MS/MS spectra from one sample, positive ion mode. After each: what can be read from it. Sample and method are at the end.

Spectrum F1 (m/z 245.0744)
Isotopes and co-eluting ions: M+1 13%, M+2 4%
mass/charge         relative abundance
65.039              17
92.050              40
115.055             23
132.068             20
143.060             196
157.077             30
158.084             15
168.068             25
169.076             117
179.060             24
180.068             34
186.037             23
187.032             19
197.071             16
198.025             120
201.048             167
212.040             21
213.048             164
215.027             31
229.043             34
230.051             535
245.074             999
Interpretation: Ion C13H13N2OS+, likely [M+H]+ of C13H12N2OS; structure open. Estimated probability 0.99. Observed at 0.4 min. CE 57.
Assigned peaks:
- 92.050: C6H6N+
- 115.055: C9H7+
- 143.060: C9H7N2+
- 157.077: C10H9N2+ loss of C3H4OS
- 169.076: C11H9N2+ loss of C2H4OS
- 179.060: C12H7N2+ loss of CH6OS
- 186.037: C11H8NS+ loss of C2H5NO
- 198.025: C11H6N2S+•
- 201.048: C11H9N2S+ loss of C2H4O
- 213.048: C12H9N2S+ loss of CH4O
- 215.027: C11H7N2OS+ loss of C2H6
- 229.043: C12H9N2OS+ loss of CH4
- 230.051: C12H10N2OS+•
- 245.074: precursor

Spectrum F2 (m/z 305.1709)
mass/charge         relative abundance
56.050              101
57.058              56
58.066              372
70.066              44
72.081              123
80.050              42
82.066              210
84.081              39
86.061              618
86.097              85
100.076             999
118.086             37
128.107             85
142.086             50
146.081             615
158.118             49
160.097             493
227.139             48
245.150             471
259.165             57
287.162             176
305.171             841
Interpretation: Ion C13H25N2O6+, likely [M+H]+ of C13H24N2O6; structure open. Class: Carboxylic acids and derivatives. Estimated probability 0.85. Observed at 0.7 min. CE 57.
Assigned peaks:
- 56.050: C3H6N+
- 58.066: C3H8N+
- 70.066: C4H8N+
- 72.081: C4H10N+
- 80.050: C5H6N+
- 82.066: C5H8N+
- 86.061: C4H8NO+
- 86.097: C5H12N+
- 100.076: C5H10NO+
- 128.107: C7H14NO+
- 142.086: C7H12NO2+
- 146.081: C6H12NO3+
- 158.118: C8H16NO2+
- 160.097: C7H14NO3+
- 227.139: C11H19N2O3+ loss of C2H6O3
- 245.150: C11H21N2O4+ loss of C2H4O2
- 259.165: C12H23N2O4+ loss of CH2O2
- 305.171: precursor

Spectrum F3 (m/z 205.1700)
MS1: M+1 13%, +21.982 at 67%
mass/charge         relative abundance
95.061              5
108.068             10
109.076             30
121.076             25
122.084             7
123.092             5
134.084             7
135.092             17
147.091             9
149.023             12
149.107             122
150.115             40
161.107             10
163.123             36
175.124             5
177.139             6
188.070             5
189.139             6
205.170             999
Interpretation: Ion C13H21N2+, likely [M+H]+ of C13H20N2; structure open. Estimated probability 0.85. Observed at 0.7 min. CE 57.
Assigned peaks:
- 95.061: C5H7N2+
- 109.076: C6H9N2+ loss of C7H12
- 121.076: C7H9N2+ loss of C6H12
- 123.092: C7H11N2+ loss of C6H10
- 135.092: C8H11N2+ loss of C5H10
- 147.091: C9H11N2+ loss of C4H10
- 149.107: C9H13N2+ loss of C4H8
- 150.115: C9H14N2+•
- 161.107: C10H13N2+ loss of C3H8
- 163.123: C10H15N2+ loss of C3H6
- 175.124: C11H15N2+ loss of C2H6
- 177.139: C11H17N2+ loss of C2H4
- 189.139: C12H17N2+ loss of CH4
- 205.170: precursor

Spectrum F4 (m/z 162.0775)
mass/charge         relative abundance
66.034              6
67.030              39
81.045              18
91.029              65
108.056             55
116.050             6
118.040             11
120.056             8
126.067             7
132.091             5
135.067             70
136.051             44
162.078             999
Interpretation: Ion C7H8N5+, likely [M+H]+ of C7H7N5; structure open. Estimated probability 0.97. Observed at 0.6 min. CE 57.
Assigned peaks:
- 66.034: C4H4N+ loss of C3H4N4
- 67.030: C3H3N2+ loss of C4H5N3
- 81.045: C4H5N2+ loss of C3H3N3
- 91.029: C5H3N2+ loss of C2H5N3
- 108.056: C5H6N3+ loss of C2H2N2
- 118.040: C6H4N3+ loss of CH4N2
- 120.056: C6H6N3+ loss of CH2N2
- 135.067: C6H7N4+ loss of HCN
- 162.078: precursor
Possible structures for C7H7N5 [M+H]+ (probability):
- 6-methylpteridin-4-amine, Cc1cnc2ncnc(N)c2n1: 0.25
- 7-methylpteridin-4-amine, Cc1cnc2c(N)ncnc2n1: 0.11
- 7-methylpteridin-2-amine, Cc1cnc2cnc(N)nc2n1: 0.05
- not listed: 0.59

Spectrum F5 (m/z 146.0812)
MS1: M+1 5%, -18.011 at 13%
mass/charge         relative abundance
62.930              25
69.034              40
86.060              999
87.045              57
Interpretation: Composition C6H12NO3+; not identified further. Estimated probability 1.00. Observed at 0.7 min. CE 57.
Assigned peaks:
- 69.034: C4H5O+ loss of C2H7NO2
- 86.060: C4H8NO+ loss of C2H4O2
- 87.045: C4H7O2+ loss of C2H5NO

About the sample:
Mass spectrometer: Thermo Q Exactive HF hybrid Orbitrap
Treatment: Olanzapine
Medium: Brain Heart Infusion
Run type: medium control
Dose: 20 µM
Material: bacterial growth medium
Run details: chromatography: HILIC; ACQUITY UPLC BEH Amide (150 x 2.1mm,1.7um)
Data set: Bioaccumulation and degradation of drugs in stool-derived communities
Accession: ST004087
